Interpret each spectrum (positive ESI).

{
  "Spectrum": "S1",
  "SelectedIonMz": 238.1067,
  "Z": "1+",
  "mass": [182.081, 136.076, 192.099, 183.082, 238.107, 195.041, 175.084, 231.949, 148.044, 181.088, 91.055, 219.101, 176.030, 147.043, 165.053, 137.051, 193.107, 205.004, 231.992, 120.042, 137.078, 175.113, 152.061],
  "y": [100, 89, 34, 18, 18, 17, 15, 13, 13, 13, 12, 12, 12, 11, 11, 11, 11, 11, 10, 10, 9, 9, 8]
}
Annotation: Likely formula C12H15NO4 ([M+H]+, ion C12H16NO4+). Observed at 1.9 min.
Chance of each structure for C12H15NO4 [M+H]+: 3-(4-hydroxyphenyl)-2-(propanoylamino)propanoic acid, CCC(=O)NC(Cc1ccc(O)cc1)C(=O)O 0.31; not listed 0.69
Annotated peaks: 91.055 C7H7+; 136.076 C8H10NO+; 147.043 C9H7O2+ (loss of C3H9NO2); 182.081 C9H12NO3+ (loss of C3H4O); 238.107 precursor

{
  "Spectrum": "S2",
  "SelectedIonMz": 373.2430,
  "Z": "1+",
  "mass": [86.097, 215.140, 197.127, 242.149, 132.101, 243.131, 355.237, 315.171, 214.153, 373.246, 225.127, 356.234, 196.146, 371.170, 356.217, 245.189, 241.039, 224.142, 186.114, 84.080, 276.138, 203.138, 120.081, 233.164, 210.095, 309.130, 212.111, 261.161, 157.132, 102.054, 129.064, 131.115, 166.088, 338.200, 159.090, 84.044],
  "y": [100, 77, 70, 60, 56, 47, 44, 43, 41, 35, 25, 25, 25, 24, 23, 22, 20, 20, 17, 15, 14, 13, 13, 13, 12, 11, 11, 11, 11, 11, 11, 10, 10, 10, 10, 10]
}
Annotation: Likely formula C17H32N4O5 ([M+H]+, ion C17H33N4O5+). Observed at 2.5 min.
Annotated peaks: 84.044 C4H6NO+; 84.080 C5H10N+; 86.097 C5H12N+; 102.054 C4H8NO2+; 120.081 C8H10N+; 157.132 C8H17N2O+; 159.090 C10H11N2+; 186.114 C12H14N2+•; 197.127 C10H17N2O2+; 203.138 C9H19N2O3+; 214.153 C10H20N3O2+; 224.142 C16H18N+; 233.164 C14H21N2O+; 242.149 C11H20N3O3+; 245.189 C15H23N3+•; 356.217 C17H30N3O5+ (loss of NH3); 373.246 precursor

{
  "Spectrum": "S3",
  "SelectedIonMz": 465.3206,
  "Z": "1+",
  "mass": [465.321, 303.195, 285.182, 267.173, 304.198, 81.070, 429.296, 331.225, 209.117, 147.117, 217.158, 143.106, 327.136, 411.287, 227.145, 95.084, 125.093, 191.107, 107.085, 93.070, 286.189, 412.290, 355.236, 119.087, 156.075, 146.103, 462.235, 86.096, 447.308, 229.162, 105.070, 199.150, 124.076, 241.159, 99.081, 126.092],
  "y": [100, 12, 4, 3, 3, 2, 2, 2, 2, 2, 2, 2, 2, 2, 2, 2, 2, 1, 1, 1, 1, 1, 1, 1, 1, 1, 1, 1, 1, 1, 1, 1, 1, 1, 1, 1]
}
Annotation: The ion is C27H45O6+. Likely class: Steroids and steroid derivatives. Observed at 2.7 min.
Chance of each structure for C27H44O6 [M+H]+: CC(C)(O)CCCC(C)(O)C1CCC2(O)C3=CC(=O)C4CC(O)C(O)CC4(C)C3CCC12C 0.23; CC(C)(O)CCC(O)C(C)(O)C1CCC2C3=CC(=O)C4CC(O)C(O)CC4(C)C3CCC21C 0.16; CC(CO)CCCC(C)(O)C1CCC2(O)C3=CC(=O)C4CC(O)C(O)CC4(C)C3CCC12C 0.06; CC(C)(O)CCC(O)C(C)(O)C1CCC2=C3CC(=O)C4CC(O)C(O)CC4(C)C3CCC21C 0.04; not listed 0.51
Annotated peaks: 81.070 C6H9+; 93.070 C7H9+; 99.081 C6H11O+; 105.070 C8H9+; 107.085 C8H11+; 143.106 C8H15O2+; 147.117 C11H15+; 209.117 C12H17O3+; 217.158 C15H21O+; 241.159 C17H21O+; 303.195 C19H27O3+; 331.225 C21H31O3+; 411.287 C27H39O3+ (loss of 3 H2O); 429.296 C27H41O4+ (loss of 2 H2O); 447.308 C27H43O5+ (loss of H2O); 465.321 precursor

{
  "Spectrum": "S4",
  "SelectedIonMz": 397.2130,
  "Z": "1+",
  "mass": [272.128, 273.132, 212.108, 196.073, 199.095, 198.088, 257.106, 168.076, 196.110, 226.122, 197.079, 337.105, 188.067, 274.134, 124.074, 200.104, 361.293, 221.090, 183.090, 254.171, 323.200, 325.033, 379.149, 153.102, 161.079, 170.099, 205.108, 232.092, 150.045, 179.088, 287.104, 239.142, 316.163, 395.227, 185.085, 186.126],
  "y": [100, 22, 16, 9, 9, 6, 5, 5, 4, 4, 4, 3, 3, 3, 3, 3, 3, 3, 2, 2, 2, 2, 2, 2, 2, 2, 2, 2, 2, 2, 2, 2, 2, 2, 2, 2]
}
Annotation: The ion is C23H29N2O4+. Observed at 3.0 min.
Annotated peaks: 196.110 C14H14N+; 199.095 C10H15O4+; 226.122 C15H16NO+; 272.128 C16H18NO3+

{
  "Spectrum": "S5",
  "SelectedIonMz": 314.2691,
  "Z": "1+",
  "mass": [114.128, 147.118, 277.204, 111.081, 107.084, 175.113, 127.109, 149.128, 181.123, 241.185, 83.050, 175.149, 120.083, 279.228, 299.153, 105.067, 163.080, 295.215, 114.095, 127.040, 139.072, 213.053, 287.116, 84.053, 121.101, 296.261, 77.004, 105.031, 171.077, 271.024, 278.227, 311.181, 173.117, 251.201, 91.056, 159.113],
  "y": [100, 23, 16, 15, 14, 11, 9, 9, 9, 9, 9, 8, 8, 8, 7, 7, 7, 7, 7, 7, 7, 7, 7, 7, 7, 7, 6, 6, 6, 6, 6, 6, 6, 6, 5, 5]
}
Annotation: The ion is C18H36NO3+. Observed at 3.1 min.
Annotated peaks: 83.050 C5H7O+; 107.084 C8H11+; 111.081 C7H11O+; 114.128 C7H16N+; 121.101 C9H13+; 173.117 C9H17O3+; 251.201 C16H27O2+ (loss of C2H9NO)
